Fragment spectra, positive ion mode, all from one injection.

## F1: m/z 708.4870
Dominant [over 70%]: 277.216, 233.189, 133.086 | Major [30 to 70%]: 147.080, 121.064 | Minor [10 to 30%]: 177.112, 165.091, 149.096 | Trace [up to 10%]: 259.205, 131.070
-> C36H70NO12+; most likely C36H66O12 as [M+NH4]+. No structure assigned. Estimated probability 0.90. RT 8.3 min.
Possible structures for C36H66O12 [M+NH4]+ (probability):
  0.44 Octoxynol-11, CC(C)(C)CC(C)(C)c1ccc(OCCOCCOCCOCCOCCOCCOCCOCCOCCOCCOCCO)cc1
  0.20 CCCCCCCCc1ccc(OCCOCCOCCOCCOCCOCCOCCOCCOCCOCCOCCO)cc1
  0.36 not listed
Fragment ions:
  m/z 121.064 C8H9O+
  m/z 131.070 C6H11O3+
  m/z 133.086 C6H13O3+
  m/z 147.080 C10H11O+
  m/z 149.096 C10H13O+
  m/z 165.091 C10H13O2+
  m/z 177.112 C8H17O4+
  m/z 233.189 C16H25O+
  m/z 259.205 C18H27O+
  m/z 277.216 C18H29O2+

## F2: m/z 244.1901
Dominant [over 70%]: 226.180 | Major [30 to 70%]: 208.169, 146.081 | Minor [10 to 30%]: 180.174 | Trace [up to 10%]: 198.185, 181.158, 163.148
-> C13H26NO3+; most likely C13H25NO3 as [M+H]+. No structure assigned. Estimated probability 0.76. RT 2.8 min.
Fragment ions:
  m/z 146.081 C6H12NO3+
  m/z 163.148 C12H19+
  m/z 180.174 C12H22N+
  m/z 181.158 C12H21O+
  m/z 198.185 C12H24NO+
  m/z 208.169 C13H22NO+
  m/z 226.180 C13H24NO2+

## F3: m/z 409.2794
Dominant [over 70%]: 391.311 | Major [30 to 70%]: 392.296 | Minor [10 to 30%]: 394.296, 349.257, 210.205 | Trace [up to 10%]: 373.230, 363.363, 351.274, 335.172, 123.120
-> Not annotated. RT 8.0 min.

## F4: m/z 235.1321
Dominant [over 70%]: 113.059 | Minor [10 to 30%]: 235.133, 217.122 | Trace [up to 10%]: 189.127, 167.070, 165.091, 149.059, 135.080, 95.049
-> Ion formula C14H19O3+; adduct and structure open. Estimated probability 0.99. RT 7.4 min.
Fragment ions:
  m/z 95.049 C6H7O+
  m/z 113.059 C6H9O2+
  m/z 135.080 C9H11O+
  m/z 149.059 C9H9O2+
  m/z 165.091 C10H13O2+
  m/z 167.070 C9H11O3+
  m/z 189.127 C13H17O+
  m/z 217.122 C14H17O2+
  m/z 235.133 C14H19O3+ precursor

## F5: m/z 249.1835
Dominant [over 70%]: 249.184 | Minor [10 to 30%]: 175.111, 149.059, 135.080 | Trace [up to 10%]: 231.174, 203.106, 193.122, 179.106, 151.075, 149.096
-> Ion formula C16H25O2+; adduct and structure open. Estimated probability 1.00. RT 3.6 min.
Fragment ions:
  m/z 135.080 C9H11O+
  m/z 149.059 C9H9O2+
  m/z 149.096 C10H13O+
  m/z 151.075 C9H11O2+
  m/z 175.111 C12H15O+
  m/z 179.106 C11H15O2+
  m/z 193.122 C12H17O2+
  m/z 231.174 C16H23O+
  m/z 249.184 C16H25O2+ precursor

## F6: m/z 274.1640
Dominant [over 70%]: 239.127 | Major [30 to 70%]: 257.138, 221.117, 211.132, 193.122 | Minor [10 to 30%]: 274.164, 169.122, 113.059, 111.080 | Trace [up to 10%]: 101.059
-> C13H24NO5+; most likely C13H20O5 as [M+NH4]+. No structure assigned. Estimated probability 0.98. RT 3.2 min.
Possible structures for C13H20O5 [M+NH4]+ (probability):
  0.23 CC1CC(C)(C2OC(=O)C(C)C(O)C2C)OC1=O
  0.08 CC(=O)C1(C)CC2(O)CC(C)(C(C)=O)OC2(C)O1
  0.69 not listed
Fragment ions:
  m/z 101.059 C5H9O2+
  m/z 111.080 C7H11O+
  m/z 113.059 C6H9O2+
  m/z 169.122 C10H17O2+
  m/z 193.122 C12H17O2+
  m/z 211.132 C12H19O3+
  m/z 221.117 C13H17O3+
  m/z 239.127 C13H19O4+
  m/z 257.138 C13H21O5+
  m/z 274.164 C13H24NO5+ precursor

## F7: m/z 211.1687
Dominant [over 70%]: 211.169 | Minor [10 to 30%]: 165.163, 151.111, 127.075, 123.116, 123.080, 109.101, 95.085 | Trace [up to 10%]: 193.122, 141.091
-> C13H23O2+; most likely C13H22O2 as [M+H]+. No structure assigned. Estimated probability 0.96. RT 6.6 min.
Fragment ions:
  m/z 95.085 C7H11+
  m/z 109.101 C8H13+
  m/z 123.080 C8H11O+
  m/z 123.116 C9H15+
  m/z 127.075 C7H11O2+
  m/z 141.091 C8H13O2+
  m/z 151.111 C10H15O+
  m/z 165.163 C12H21+
  m/z 211.169 C13H23O2+ precursor

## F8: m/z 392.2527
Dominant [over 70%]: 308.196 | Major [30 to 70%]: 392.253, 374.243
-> C21H34N3O4+; most likely C21H33N3O4 as [M+H]+. No structure assigned. Likely class: Benzene and substituted derivatives. Estimated probability 0.99. RT 6.3 min.
Possible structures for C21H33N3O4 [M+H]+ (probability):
  0.04 CC(C)(C)C(=O)Nc1cc(NC(=O)C(C)(C)C)c(O)c(NC(=O)C(C)(C)C)c1 (in silico)
  0.04 CC(C)CC(=O)Nc1cc(NC(=O)CC(C)C)c(O)c(NC(=O)CC(C)C)c1 (in silico)
  0.03 CCCCC(=O)Nc1cc(NC(=O)CCCC)c(O)c(NC(=O)CCCC)c1 (in silico)
  0.89 not listed
Fragment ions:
  m/z 308.196 C16H26N3O3+
  m/z 374.243 C21H32N3O3+
  m/z 392.253 C21H34N3O4+ precursor

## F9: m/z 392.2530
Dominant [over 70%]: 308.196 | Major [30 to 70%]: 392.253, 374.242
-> C21H34N3O4+; most likely C21H33N3O4 as [M+H]+. No structure assigned. Likely class: Benzene and substituted derivatives. Estimated probability 0.99. RT 4.2 min.
Possible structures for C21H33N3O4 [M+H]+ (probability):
  0.04 CC(C)(C)C(=O)Nc1cc(NC(=O)C(C)(C)C)c(O)c(NC(=O)C(C)(C)C)c1 (in silico)
  0.04 CC(C)CC(=O)Nc1cc(NC(=O)CC(C)C)c(O)c(NC(=O)CC(C)C)c1 (in silico)
  0.03 CCCCC(=O)Nc1cc(NC(=O)CCCC)c(O)c(NC(=O)CCCC)c1 (in silico)
  0.89 not listed
Fragment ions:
  m/z 308.196 C16H26N3O3+
  m/z 374.242 C21H32N3O3+
  m/z 392.253 C21H34N3O4+ precursor

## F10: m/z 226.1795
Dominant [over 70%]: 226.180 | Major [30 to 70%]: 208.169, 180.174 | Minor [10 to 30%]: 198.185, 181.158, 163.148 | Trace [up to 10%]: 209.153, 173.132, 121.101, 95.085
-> Ion formula C13H24NO2+; adduct and structure open. Estimated probability 0.99. RT 4.7 min.
Fragment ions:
  m/z 95.085 C7H11+
  m/z 121.101 C9H13+
  m/z 163.148 C12H19+
  m/z 173.132 C13H17+
  m/z 180.174 C12H22N+
  m/z 181.158 C12H21O+
  m/z 198.185 C12H24NO+
  m/z 208.169 C13H22NO+
  m/z 209.153 C13H21O2+
  m/z 226.180 C13H24NO2+ precursor

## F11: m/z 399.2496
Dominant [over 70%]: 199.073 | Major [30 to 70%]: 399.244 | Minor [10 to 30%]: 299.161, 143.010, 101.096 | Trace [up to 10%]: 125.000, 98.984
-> Putatively Tri(butoxyethyl)phosphate (C18H39O7P, [M+H]+): C(COCCCC)OP(=O)(OCCOCCCC)OCCOCCCC. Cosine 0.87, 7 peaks. RT 8.6 min.
Fragment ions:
  m/z 98.984 H4O4P+
  m/z 101.096 C6H13O+ (*CCOCCCC)
  m/z 125.000 C2H6O4P+
  m/z 143.010 C2H8O5P+
  m/z 199.073 C6H16O5P+
  m/z 299.161 C12H28O6P+ (*OP(=O)(OCCOCCCC)OCCOCCCC)

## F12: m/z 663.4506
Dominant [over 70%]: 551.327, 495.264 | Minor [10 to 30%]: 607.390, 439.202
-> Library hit: Tris(2,4-di-tert-butylphenyl)phosphate; C42H63O4P; [M+H]+; CC(C)(C)c1ccc(OP(=O)(Oc2ccc(C(C)(C)C)cc2C(C)(C)C)Oc2ccc(C(C)(C)C)cc2C(C)(C)C)c(C(C)(C)C)c1. RT 0.7 min.
Fragment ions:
  m/z 439.202 C26H32O4P+
  m/z 495.264 C30H40O4P+
  m/z 551.327 C34H48O4P+
  m/z 607.390 C38H56O4P+

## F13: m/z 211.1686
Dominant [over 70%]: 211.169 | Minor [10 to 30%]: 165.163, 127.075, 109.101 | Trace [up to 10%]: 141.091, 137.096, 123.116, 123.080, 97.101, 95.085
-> C13H23O2+; most likely C13H22O2 as [M+H]+. No structure assigned. Estimated probability 0.98. RT 8.8 min.
Possible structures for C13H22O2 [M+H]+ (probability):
  0.17 2-heptyl-3,4-dimethyl-2H-furan-5-one, CCCCCCCC1OC(=O)C(C)=C1C
  0.04 5-methyl-3-(5-methylheptyl)furan-2(5H)-one, CCC(C)CCCCC1=CC(C)OC1=O
  0.03 3-nonylideneoxolan-2-one, CCCCCCCCC=C1CCOC1=O
  0.76 not listed
Fragment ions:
  m/z 95.085 C7H11+
  m/z 97.101 C7H13+
  m/z 109.101 C8H13+
  m/z 123.080 C8H11O+
  m/z 123.116 C9H15+
  m/z 127.075 C7H11O2+
  m/z 137.096 C9H13O+
  m/z 141.091 C8H13O2+
  m/z 165.163 C12H21+
  m/z 211.169 C13H23O2+ precursor

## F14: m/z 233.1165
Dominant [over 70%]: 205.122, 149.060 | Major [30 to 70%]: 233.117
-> Ion formula C14H17O3+; adduct and structure open. Estimated probability 1.00. RT 4.7 min.
Fragment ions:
  m/z 149.060 C9H9O2+
  m/z 205.122 C13H17O2+
  m/z 233.117 C14H17O3+ precursor

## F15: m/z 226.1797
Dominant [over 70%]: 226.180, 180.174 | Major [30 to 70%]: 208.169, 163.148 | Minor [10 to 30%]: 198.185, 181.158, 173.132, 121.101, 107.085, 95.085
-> Ion formula C13H24NO2+; adduct and structure open. Estimated probability 1.00. RT 2.8 min.
Fragment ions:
  m/z 95.085 C7H11+
  m/z 107.085 C8H11+
  m/z 121.101 C9H13+
  m/z 163.148 C12H19+
  m/z 173.132 C13H17+
  m/z 180.174 C12H22N+
  m/z 181.158 C12H21O+
  m/z 198.185 C12H24NO+
  m/z 208.169 C13H22NO+
  m/z 226.180 C13H24NO2+ precursor

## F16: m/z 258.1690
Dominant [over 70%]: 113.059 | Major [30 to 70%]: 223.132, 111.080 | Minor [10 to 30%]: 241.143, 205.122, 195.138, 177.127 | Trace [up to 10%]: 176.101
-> Ion formula C13H24NO4+; adduct and structure open. Likely class: Lactones. Estimated probability 1.00. RT 5.9 min.
Fragment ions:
  m/z 111.080 C7H11O+
  m/z 113.059 C6H9O2+
  m/z 177.127 C12H17O+
  m/z 195.138 C12H19O2+
  m/z 205.122 C13H17O2+
  m/z 223.132 C13H19O3+
  m/z 241.143 C13H21O4+

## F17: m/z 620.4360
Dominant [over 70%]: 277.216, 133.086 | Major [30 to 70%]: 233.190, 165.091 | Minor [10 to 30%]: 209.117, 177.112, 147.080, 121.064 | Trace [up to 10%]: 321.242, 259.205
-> C32H62NO10+; most likely C32H58O10 as [M+NH4]+. No structure assigned. Likely class: Benzene and substituted derivatives. Estimated probability 1.00. RT 8.6 min.
Possible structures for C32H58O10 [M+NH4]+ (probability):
  0.44 Igepal CA, CC(C)(C)CC(C)(C)c1ccc(OCCOCCOCCOCCOCCOCCOCCOCCOCCO)cc1
  0.14 CCCCCCCCc1ccc(OCCOCCOCCOCCOCCOCCOCCOCCOCCO)cc1
  0.42 not listed
Fragment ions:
  m/z 121.064 C8H9O+
  m/z 133.086 C6H13O3+
  m/z 147.080 C10H11O+
  m/z 165.091 C10H13O2+
  m/z 177.112 C8H17O4+
  m/z 209.117 C12H17O3+
  m/z 233.190 C16H25O+
  m/z 259.205 C18H27O+
  m/z 277.216 C18H29O2+
  m/z 321.242 C20H33O3+

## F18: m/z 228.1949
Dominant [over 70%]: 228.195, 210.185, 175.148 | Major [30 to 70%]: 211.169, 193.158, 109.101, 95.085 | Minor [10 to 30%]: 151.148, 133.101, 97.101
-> Ion formula C13H26NO2+; adduct and structure open. Estimated probability 1.00. RT 3.4 min.
Fragment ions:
  m/z 95.085 C7H11+
  m/z 97.101 C7H13+
  m/z 109.101 C8H13+
  m/z 133.101 C10H13+
  m/z 151.148 C11H19+
  m/z 175.148 C13H19+
  m/z 193.158 C13H21O+
  m/z 210.185 C13H24NO+
  m/z 211.169 C13H23O2+
  m/z 228.195 C13H26NO2+ precursor

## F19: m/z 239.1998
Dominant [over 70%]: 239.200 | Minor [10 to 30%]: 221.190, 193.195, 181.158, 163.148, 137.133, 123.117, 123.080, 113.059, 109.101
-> C15H27O2+; most likely C15H26O2 as [M+H]+. No structure assigned. Estimated probability 0.94. RT 9.2 min.
Fragment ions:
  m/z 109.101 C8H13+
  m/z 113.059 C6H9O2+
  m/z 123.080 C8H11O+
  m/z 123.117 C9H15+
  m/z 137.133 C10H17+
  m/z 163.148 C12H19+
  m/z 181.158 C12H21O+
  m/z 193.195 C14H25+
  m/z 221.190 C15H25O+
  m/z 239.200 C15H27O2+ precursor

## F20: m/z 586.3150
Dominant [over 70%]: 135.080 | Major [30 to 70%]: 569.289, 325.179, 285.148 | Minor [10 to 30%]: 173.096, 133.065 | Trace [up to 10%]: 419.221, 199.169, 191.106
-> Ion formula C36H44NO6+; adduct and structure open. Estimated probability 0.98. RT 8.0 min.
Fragment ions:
  m/z 133.065 C9H9O+
  m/z 135.080 C9H11O+
  m/z 173.096 C12H13O+
  m/z 191.106 C12H15O2+
  m/z 199.169 C12H23O2+
  m/z 285.148 C18H21O3+
  m/z 325.179 C21H25O3+
  m/z 419.221 C27H31O4+
  m/z 569.289 C36H41O6+

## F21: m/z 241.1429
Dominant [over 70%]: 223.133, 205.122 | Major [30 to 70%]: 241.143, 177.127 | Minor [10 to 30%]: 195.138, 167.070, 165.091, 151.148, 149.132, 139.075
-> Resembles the [M+H]+ spectrum of Loliolide (CC1(C)CC(O)CC2(C)OC(=O)C=C12, m/z 197.1172); the precursor differs by +C2H4O. 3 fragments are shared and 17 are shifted. Formula C13H20O4, [M+H]+. Treat the relationship as a lead only. RT 2.8 min.
Fragment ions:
  m/z 139.075 C8H11O2+
  m/z 165.091 C10H13O2+
  m/z 167.070 C9H11O3+
  m/z 177.127 C12H17O+
  m/z 195.138 C12H19O2+
  m/z 205.122 C13H17O2+
  m/z 223.133 C13H19O3+
  m/z 241.143 C13H21O4+ precursor

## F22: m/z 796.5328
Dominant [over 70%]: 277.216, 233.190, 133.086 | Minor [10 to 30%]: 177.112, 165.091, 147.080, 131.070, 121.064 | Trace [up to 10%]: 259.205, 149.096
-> C40H78NO14+; most likely C40H74O14 as [M+NH4]+. No structure assigned. Estimated probability 0.92. RT 8.4 min.
Possible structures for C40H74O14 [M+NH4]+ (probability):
  0.46 Triton X-100.13, CC(C)(C)CC(C)(C)c1ccc(OCCOCCOCCOCCOCCOCCOCCOCCOCCOCCOCCOCCOCCO)cc1
  0.13 CCCCCCCCc1ccc(OCCOCCOCCOCCOCCOCCOCCOCCOCCOCCOCCOCCOCCO)cc1
  0.41 not listed
Fragment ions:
  m/z 121.064 C8H9O+
  m/z 131.070 C6H11O3+
  m/z 133.086 C6H13O3+
  m/z 147.080 C10H11O+
  m/z 149.096 C10H13O+
  m/z 165.091 C10H13O2+
  m/z 177.112 C8H17O4+
  m/z 233.190 C16H25O+
  m/z 259.205 C18H27O+
  m/z 277.216 C18H29O2+

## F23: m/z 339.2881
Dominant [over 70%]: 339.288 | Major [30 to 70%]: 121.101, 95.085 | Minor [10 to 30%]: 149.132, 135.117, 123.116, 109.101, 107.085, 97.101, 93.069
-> Ion formula C21H39O3+; adduct and structure open. Estimated probability 1.00. RT 3.0 min.
Fragment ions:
  m/z 93.069 C7H9+
  m/z 95.085 C7H11+
  m/z 97.101 C7H13+
  m/z 107.085 C8H11+
  m/z 109.101 C8H13+
  m/z 121.101 C9H13+
  m/z 123.116 C9H15+
  m/z 135.117 C10H15+
  m/z 149.132 C11H17+
  m/z 339.288 C21H39O3+ precursor

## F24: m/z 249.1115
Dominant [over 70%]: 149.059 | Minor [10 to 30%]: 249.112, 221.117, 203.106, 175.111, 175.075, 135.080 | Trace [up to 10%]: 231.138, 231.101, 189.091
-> Ion formula C14H17O4+; adduct and structure open. Estimated probability 1.00. RT 6.8 min.
Fragment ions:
  m/z 135.080 C9H11O+
  m/z 149.059 C9H9O2+
  m/z 175.075 C11H11O2+
  m/z 175.111 C12H15O+
  m/z 189.091 C12H13O2+
  m/z 203.106 C13H15O2+
  m/z 221.117 C13H17O3+
  m/z 231.101 C14H15O3+
  m/z 249.112 C14H17O4+ precursor

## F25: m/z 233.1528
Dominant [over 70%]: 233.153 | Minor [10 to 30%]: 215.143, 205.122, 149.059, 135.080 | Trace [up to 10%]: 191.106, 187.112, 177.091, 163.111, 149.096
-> C15H21O2+; most likely C15H20O2 as [M+H]+. No structure assigned. Estimated probability 0.88. RT 8.4 min.
Fragment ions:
  m/z 135.080 C9H11O+
  m/z 149.059 C9H9O2+
  m/z 149.096 C10H13O+
  m/z 163.111 C11H15O+
  m/z 177.091 C11H13O2+
  m/z 187.112 C13H15O+
  m/z 191.106 C12H15O2+
  m/z 205.122 C13H17O2+
  m/z 215.143 C15H19O+
  m/z 233.153 C15H21O2+ precursor

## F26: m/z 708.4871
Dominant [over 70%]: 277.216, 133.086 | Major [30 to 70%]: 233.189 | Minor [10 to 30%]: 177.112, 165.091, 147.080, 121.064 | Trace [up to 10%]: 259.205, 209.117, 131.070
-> C36H70NO12+; most likely C36H66O12 as [M+NH4]+. No structure assigned. Estimated probability 0.90. RT 9.4 min.
Possible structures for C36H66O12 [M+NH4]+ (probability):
  0.44 Octoxynol-11, CC(C)(C)CC(C)(C)c1ccc(OCCOCCOCCOCCOCCOCCOCCOCCOCCOCCOCCO)cc1
  0.20 CCCCCCCCc1ccc(OCCOCCOCCOCCOCCOCCOCCOCCOCCOCCOCCO)cc1
  0.36 not listed
Fragment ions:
  m/z 121.064 C8H9O+
  m/z 131.070 C6H11O3+
  m/z 133.086 C6H13O3+
  m/z 147.080 C10H11O+
  m/z 165.091 C10H13O2+
  m/z 177.112 C8H17O4+
  m/z 209.117 C12H17O3+
  m/z 233.189 C16H25O+
  m/z 259.205 C18H27O+
  m/z 277.216 C18H29O2+

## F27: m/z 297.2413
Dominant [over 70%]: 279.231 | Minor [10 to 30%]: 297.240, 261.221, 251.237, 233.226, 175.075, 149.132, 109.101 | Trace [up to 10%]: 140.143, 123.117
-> Ion formula C18H33O3+; adduct and structure open. Estimated probability 1.00. RT 8.6 min.
Fragment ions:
  m/z 109.101 C8H13+
  m/z 123.117 C9H15+
  m/z 149.132 C11H17+
  m/z 233.226 C17H29+
  m/z 251.237 C17H31O+
  m/z 261.221 C18H29O+
  m/z 279.231 C18H31O2+
  m/z 297.240 C18H33O3+ precursor

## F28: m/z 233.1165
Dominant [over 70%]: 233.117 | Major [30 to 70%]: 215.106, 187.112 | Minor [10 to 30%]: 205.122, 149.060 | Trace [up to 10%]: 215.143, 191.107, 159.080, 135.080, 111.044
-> Ion formula C14H17O3+; adduct and structure open. Estimated probability 0.99. RT 6.2 min.
Fragment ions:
  m/z 111.044 C6H7O2+
  m/z 135.080 C9H11O+
  m/z 149.060 C9H9O2+
  m/z 159.080 C11H11O+
  m/z 187.112 C13H15O+
  m/z 191.107 C12H15O2+
  m/z 205.122 C13H17O2+
  m/z 215.106 C14H15O2+
  m/z 233.117 C14H17O3+ precursor

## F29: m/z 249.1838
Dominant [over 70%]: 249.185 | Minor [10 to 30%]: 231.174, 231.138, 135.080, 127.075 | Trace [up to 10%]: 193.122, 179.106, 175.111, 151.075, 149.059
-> C16H25O2+; most likely C16H24O2 as [M+H]+. No structure assigned. Estimated probability 0.94. RT 7.9 min.
Fragment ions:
  m/z 127.075 C7H11O2+
  m/z 135.080 C9H11O+
  m/z 149.059 C9H9O2+
  m/z 151.075 C9H11O2+
  m/z 175.111 C12H15O+
  m/z 179.106 C11H15O2+
  m/z 193.122 C12H17O2+
  m/z 231.174 C16H23O+
  m/z 249.185 C16H25O2+ precursor

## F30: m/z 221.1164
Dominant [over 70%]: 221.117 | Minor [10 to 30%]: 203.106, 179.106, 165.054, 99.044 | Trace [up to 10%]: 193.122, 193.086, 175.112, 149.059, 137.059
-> Ion formula C13H17O3+; adduct and structure open. Estimated probability 1.00. RT 5.8 min.
Fragment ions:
  m/z 99.044 C5H7O2+
  m/z 137.059 C8H9O2+
  m/z 149.059 C9H9O2+
  m/z 165.054 C9H9O3+
  m/z 175.112 C12H15O+
  m/z 179.106 C11H15O2+
  m/z 193.086 C11H13O3+
  m/z 193.122 C12H17O2+
  m/z 203.106 C13H15O2+
  m/z 221.117 C13H17O3+ precursor

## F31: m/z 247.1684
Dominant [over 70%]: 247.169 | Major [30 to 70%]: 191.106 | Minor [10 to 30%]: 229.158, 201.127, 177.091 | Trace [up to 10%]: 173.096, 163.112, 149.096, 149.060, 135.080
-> Ion formula C16H23O2+; adduct and structure open. Estimated probability 1.00. RT 8.5 min.
Fragment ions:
  m/z 135.080 C9H11O+
  m/z 149.060 C9H9O2+
  m/z 149.096 C10H13O+
  m/z 163.112 C11H15O+
  m/z 173.096 C12H13O+
  m/z 177.091 C11H13O2+
  m/z 191.106 C12H15O2+
  m/z 201.127 C14H17O+
  m/z 229.158 C16H21O+
  m/z 247.169 C16H23O2+ precursor

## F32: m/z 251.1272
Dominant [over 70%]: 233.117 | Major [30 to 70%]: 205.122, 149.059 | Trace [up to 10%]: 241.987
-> C14H19O4+; most likely C14H18O4 as [M+H]+. No structure assigned. Estimated probability 0.99. RT 2.7 min.
Possible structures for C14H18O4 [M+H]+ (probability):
  0.22 5-(4-ethoxyphenyl)-3-methyl-5-oxopentanoic acid, CCOc1ccc(C(=O)CC(C)CC(=O)O)cc1
  0.17 6-(4-ethoxyphenyl)-6-oxohexanoic acid, CCOc1ccc(C(=O)CCCCC(=O)O)cc1
  0.61 not listed
Fragment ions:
  m/z 149.059 C9H9O2+
  m/z 205.122 C13H17O2+
  m/z 233.117 C14H17O3+

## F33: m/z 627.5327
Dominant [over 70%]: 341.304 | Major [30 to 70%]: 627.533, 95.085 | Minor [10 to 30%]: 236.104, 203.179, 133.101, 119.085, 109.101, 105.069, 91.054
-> C41H71O4+; most likely C41H72O5 as [M+H-H2O]+. No structure assigned. Likely class: Glycerolipids. Estimated probability 0.95. RT 3.7 min.
Fragment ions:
  m/z 91.054 C7H7+
  m/z 95.085 C7H11+
  m/z 105.069 C8H9+
  m/z 109.101 C8H13+
  m/z 119.085 C9H11+
  m/z 133.101 C10H13+
  m/z 203.179 C15H23+
  m/z 236.104 C13H16O4+•
  m/z 341.304 C21H41O3+
  m/z 627.533 C41H71O4+ precursor

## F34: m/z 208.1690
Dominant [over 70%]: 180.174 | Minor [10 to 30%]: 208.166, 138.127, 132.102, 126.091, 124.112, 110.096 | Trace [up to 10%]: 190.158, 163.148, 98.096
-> Ion formula C13H22NO+; adduct and structure open. Estimated probability 0.95. RT 3.2 min.
Fragment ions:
  m/z 98.096 C6H12N+
  m/z 110.096 C7H12N+
  m/z 124.112 C8H14N+
  m/z 126.091 C7H12NO+
  m/z 138.127 C9H16N+
  m/z 163.148 C12H19+
  m/z 180.174 C12H22N+
  m/z 190.158 C13H20N+

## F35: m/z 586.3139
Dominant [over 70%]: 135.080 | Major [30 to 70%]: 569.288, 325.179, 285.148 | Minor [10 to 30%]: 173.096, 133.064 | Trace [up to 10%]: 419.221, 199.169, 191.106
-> Ion formula C36H44NO6+; adduct and structure open. Likely class: Benzene and substituted derivatives. Estimated probability 0.98. RT 7.0 min.
Fragment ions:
  m/z 133.064 C9H9O+
  m/z 135.080 C9H11O+
  m/z 173.096 C12H13O+
  m/z 191.106 C12H15O2+
  m/z 199.169 C12H23O2+
  m/z 285.148 C18H21O3+
  m/z 325.179 C21H25O3+
  m/z 419.221 C27H31O4+
  m/z 569.288 C36H41O6+

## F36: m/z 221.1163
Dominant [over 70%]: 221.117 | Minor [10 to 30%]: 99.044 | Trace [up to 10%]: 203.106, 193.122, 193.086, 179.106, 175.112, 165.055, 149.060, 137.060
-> Ion formula C13H17O3+; adduct and structure open. Estimated probability 1.00. RT 3.6 min.
Fragment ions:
  m/z 99.044 C5H7O2+
  m/z 137.060 C8H9O2+
  m/z 149.060 C9H9O2+
  m/z 165.055 C9H9O3+
  m/z 175.112 C12H15O+
  m/z 179.106 C11H15O2+
  m/z 193.086 C11H13O3+
  m/z 193.122 C12H17O2+
  m/z 203.106 C13H15O2+
  m/z 221.117 C13H17O3+ precursor

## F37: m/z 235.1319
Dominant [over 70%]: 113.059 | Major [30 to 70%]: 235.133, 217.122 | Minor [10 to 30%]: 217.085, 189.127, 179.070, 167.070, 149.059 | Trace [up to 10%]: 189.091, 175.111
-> Ion formula C14H19O3+; adduct and structure open. Estimated probability 0.92. RT 6.3 min.
Fragment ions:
  m/z 113.059 C6H9O2+
  m/z 149.059 C9H9O2+
  m/z 167.070 C9H11O3+
  m/z 175.111 C12H15O+
  m/z 179.070 C10H11O3+
  m/z 189.091 C12H13O2+
  m/z 189.127 C13H17O+
  m/z 217.122 C14H17O2+
  m/z 235.133 C14H19O3+ precursor

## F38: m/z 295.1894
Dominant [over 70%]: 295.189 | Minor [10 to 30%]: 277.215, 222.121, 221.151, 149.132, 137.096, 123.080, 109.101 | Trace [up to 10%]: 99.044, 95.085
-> Ion formula C17H27O4+; adduct and structure open. Estimated probability 0.98. RT 6.4 min.
Fragment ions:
  m/z 95.085 C7H11+
  m/z 99.044 C5H7O2+
  m/z 109.101 C8H13+
  m/z 123.080 C8H11O+
  m/z 137.096 C9H13O+
  m/z 149.132 C11H17+
  m/z 295.189 C17H27O4+ precursor

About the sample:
Organism or sample type: Homo sapiens
Acquired on: LTQ Orbitrap Velos
Sample metadata: extract: MPLEx chloroform phase (lipids); treatment: mock infection; material: primary human microvascular endothelial cells; method: lipidomics, positive mode, HSS T3 column, LTQ Orbitrap Velos; time: 0 h
Study: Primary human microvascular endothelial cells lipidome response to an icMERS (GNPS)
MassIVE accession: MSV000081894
